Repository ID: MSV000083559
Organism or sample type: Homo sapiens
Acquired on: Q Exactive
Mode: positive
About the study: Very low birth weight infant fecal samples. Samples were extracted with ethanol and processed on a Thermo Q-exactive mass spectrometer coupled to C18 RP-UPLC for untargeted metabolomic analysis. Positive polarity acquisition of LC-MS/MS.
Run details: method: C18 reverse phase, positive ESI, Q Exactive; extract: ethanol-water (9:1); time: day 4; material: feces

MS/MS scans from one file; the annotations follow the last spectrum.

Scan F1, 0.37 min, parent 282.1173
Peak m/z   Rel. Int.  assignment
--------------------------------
74.072     241
86.097     98         C5H12N+
89.060     210        C4H9O2+
112.051    651        C4H6N3O+
114.066    429        C4H8N3O+
132.102    99
150.078    999        C6H8N5+
191.023    115
209.045    158
246.080    187
Scan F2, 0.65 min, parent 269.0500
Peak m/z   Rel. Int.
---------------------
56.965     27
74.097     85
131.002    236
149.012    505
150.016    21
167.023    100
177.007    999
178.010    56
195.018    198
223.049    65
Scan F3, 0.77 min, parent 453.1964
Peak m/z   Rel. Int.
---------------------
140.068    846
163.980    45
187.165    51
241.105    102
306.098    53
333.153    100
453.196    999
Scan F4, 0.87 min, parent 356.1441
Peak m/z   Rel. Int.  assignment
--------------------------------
70.066     193        C4H8N+
73.029     82         C3H5O2+
84.045     167        C4H6NO+
89.060     93         C4H9O2+
116.071    999        C5H10NO2+
140.068    129
149.013    64
195.076    63         C9H11N2O3+
245.070    214        C13H11NO4+•
263.080    77
Scan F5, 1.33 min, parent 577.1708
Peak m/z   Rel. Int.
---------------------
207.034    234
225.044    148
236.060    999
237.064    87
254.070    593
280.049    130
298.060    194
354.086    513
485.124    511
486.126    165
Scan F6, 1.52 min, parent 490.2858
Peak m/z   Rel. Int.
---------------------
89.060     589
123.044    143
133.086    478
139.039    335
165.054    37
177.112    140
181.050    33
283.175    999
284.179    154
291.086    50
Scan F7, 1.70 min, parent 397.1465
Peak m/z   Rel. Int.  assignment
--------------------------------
72.081     304
89.060     78         C4H9O2+
133.086    60         C6H13O3+
167.071    999        C9H11O3+
185.081    41         C9H13O4+
191.070    37
234.086    95
235.094    103        C11H16NaO4+
345.135    82
397.147    789        C17H26NaO9+ precursor
Scan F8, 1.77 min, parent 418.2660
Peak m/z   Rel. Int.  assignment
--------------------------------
57.034     64         C3H5O+
87.044     114        C4H7O2+
89.060     999        C4H9O2+
101.060    144        C5H9O2+
133.086    660        C6H13O3+
134.090    52
145.086    65         C7H13O3+
177.112    193        C8H17O4+
195.123    86         C8H19O5+
401.238    242        C17H37O10+
Scan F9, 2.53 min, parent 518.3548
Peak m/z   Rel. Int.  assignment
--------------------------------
69.070     65         C5H9+
73.065     52         C4H9O+
87.044     84         C4H7O2+
87.081     142        C5H11O+
89.060     999        C4H9O2+
117.091    50         C6H13O2+
131.107    186        C7H15O2+
133.086    451        C6H13O3+
175.133    72         C9H19O3+
177.113    127        C8H17O4+
Scan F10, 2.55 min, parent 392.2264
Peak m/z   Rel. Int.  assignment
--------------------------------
145.101    204        C11H13+
149.024    255
157.102    306        C12H13+
159.117    353        C12H15+
171.117    203        C13H15+
197.133    190        C15H17+
253.195    999        C19H25+
254.199    218
271.206    401
392.226    310        C22H34NO3S+ precursor
Scan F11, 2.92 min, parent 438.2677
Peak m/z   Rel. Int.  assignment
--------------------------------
95.086     126        C7H11+
159.117    115        C12H15+
173.133    117        C13H17+
185.133    120        C14H17+
199.148    114        C15H19+
281.226    999        C21H29+
282.230    237
402.251    148
420.257    245        C24H38NO3S+
438.267    131        C24H40NO4S+ precursor
Scan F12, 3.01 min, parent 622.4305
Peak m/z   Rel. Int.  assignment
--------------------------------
84.045     187        C4H6NO+
126.055    833        C6H8NO2+
127.058    36
138.055    270        C7H8NO2+
144.066    63         C6H10NO3+
168.066    124        C8H10NO3+
186.076    105        C8H12NO4+
204.087    999        C8H14NO5+
205.091    78
245.047    43

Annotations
F1 (282.1173): The ion is C11H16N5O4+. Likely class: Purine nucleosides.
F2 (269.0500): No annotation.
F3 (453.1964): Unassigned.
F4 (356.1441): The ion is C15H22N3O7+.
Chance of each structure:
Glu-Glu-Pro, NC(CCC(=O)O)C(=O)NC(CCC(=O)O)C(=O)N1CCCC1C(=O)O as [M+H-H2O]+ (18%)
O=C(O)CCC(NC(=O)C1CCC(=O)N1)C(=O)N1CCCC1C(=O)O as [M+H]+ (in silico) (13%)
not listed (69%)
F5 (577.1708): No annotation.
F6 (490.2858): Unassigned.
F7 (397.1465): C17H26NaO9+; most likely C17H26O9 as [M+Na]+. No structure assigned.
F8 (418.2660): C17H40NO10+; most likely C17H36O10 as [M+NH4]+. No structure assigned. Likely class: Glycerolipids. Estimated probability 0.98.
Chance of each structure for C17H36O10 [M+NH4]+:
OCCOCCOCCOCCOCCOCC(O)COCCOCCO (in silico) (8%)
OCCOCCOCCOCCOCC(O)COCCOCCOCCO (in silico) (7%)
not listed (85%)
F9 (518.3548): C23H52NO11+; most likely C23H48O11 as [M+NH4]+. No structure assigned. Likely class: Organooxygen compounds. Estimated probability 0.98.
Chance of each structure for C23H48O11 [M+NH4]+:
CCCOCCOCCOCCOCCOCCOCCOCCOCCOCCOCCO (22%)
CC(C)OCCOCCOCCOCCOCCOCCOCCOCCOCCOCCO (18%)
not listed (60%)
F10 (392.2264): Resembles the [M+H]+ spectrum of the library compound (CC(C=CC1=C(C)CCCC1(C)C)=CC=CC(C)=CCN(C)CCS(=O)(=O)O, m/z 408.2567); the precursor differs by -CH4. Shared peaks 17, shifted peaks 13. Likely C22H33NO3S, observed as [M+H]+. The formula is firmer than the structure.
F11 (438.2677): C24H40NO4S+; most likely C24H39NO4S as [M+H]+. No structure assigned. Likely class: Steroids and steroid derivatives.
F12 (622.4305): The ion is C35H60NO8+. Likely class: Steroids and steroid derivatives. Estimated probability 0.96.
